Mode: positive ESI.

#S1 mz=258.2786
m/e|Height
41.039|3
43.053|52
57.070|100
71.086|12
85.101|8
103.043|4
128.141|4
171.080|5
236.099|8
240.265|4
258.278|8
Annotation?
Composition C16H36NO+; not identified further. It comes off at 218 s.
Annotated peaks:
  43.053 C3H7+
  57.070 C4H9+
  71.086 C5H11+
  85.101 C6H13+
  258.278 C16H36NO+ (precursor)

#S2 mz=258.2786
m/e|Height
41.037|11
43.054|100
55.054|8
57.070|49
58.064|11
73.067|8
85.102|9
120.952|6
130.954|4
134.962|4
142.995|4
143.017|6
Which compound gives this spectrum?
C16H36NO+; most likely C16H35NO as [M+H]+. No structure assigned. It comes off at 218 s.
Annotated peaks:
  43.054 C3H7+
  55.054 C4H7+
  57.070 C4H9+
  58.064 C3H8N+
  85.102 C6H13+

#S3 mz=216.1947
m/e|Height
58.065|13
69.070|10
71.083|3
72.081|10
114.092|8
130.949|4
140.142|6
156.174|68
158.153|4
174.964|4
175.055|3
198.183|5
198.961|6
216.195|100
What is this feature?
C12H26NO2+; most likely C12H25NO2 as [M+H]+. No structure assigned. It comes off at 218 s.
Annotated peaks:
  58.065 C3H8N+
  69.070 C5H9+
  72.081 C4H10N+
  114.092 C6H12NO+
  140.142 C9H18N+ loss of C3H8O2
  156.174 C10H22N+ loss of C2H4O2
  158.153 C9H20NO+ loss of C3H6O
  216.195 C12H26NO2+ (precursor)
Ranked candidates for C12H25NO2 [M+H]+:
  3-(octylamino)butanoic acid, CCCCCCCCNC(C)CC(=O)O (15%)
  3-(octan-2-ylamino)butanoic acid, CCCCCCC(C)NC(C)CC(=O)O (7%)
  something else (78%)

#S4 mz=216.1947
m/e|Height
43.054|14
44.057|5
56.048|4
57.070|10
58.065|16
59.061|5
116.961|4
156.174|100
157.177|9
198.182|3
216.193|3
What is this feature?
C12H26NO2+; most likely C12H25NO2 as [M+H]+. No structure assigned. It comes off at 218 s.
Annotated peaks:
  43.054 C3H7+
  56.048 C3H6N+
  57.070 C4H9+
  58.065 C3H8N+
  156.174 C10H22N+ loss of C2H4O2
Ranked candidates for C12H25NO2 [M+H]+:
  methyl (2S)-2-(octylamino)propanoate, CCCCCCCCNC(C)C(=O)OC (12%)
  3-(octylamino)butanoic acid, CCCCCCCCNC(C)CC(=O)O (4%)
  something else (84%)

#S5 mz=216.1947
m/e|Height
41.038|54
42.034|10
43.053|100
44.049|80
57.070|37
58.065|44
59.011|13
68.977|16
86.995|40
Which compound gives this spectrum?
C12H26NO2+; most likely C12H25NO2 as [M+H]+. No structure assigned. It comes off at 218 s.
Annotated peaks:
  41.038 C3H5+
  42.034 C2H4N+
  43.053 C3H7+
  44.049 C2H6N+
  57.070 C4H9+
  58.065 C3H8N+

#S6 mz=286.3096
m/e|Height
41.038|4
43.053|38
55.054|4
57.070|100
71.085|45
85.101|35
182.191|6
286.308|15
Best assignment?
Composition C18H40NO+; not identified further. It comes off at 219 s.
Annotated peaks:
  41.038 C3H5+
  43.053 C3H7+
  57.070 C4H9+
  71.085 C5H11+
  85.101 C6H13+
  286.308 C18H40NO+ (precursor)

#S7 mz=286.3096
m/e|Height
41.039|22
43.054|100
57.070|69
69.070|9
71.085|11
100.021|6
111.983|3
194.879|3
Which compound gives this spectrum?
Composition C18H40NO+; not identified further. It comes off at 219 s.
Annotated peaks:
  41.039 C3H5+
  43.054 C3H7+
  57.070 C4H9+
  69.070 C5H9+
  71.085 C5H11+

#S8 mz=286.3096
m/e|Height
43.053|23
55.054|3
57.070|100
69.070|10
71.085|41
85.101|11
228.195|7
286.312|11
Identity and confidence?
Composition C18H40NO+; not identified further. It comes off at 220 s.
Annotated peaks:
  43.053 C3H7+
  57.070 C4H9+
  69.070 C5H9+
  71.085 C5H11+
  85.101 C6H13+
  286.312 C18H40NO+ (precursor)

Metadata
Source: Phaeobacter piscinae
Acquired on: 6540 Q-TOF LC/MS
Genome: PRJNA266107
Genotype: wild type
Strain: S26
Time: 72 h
Title: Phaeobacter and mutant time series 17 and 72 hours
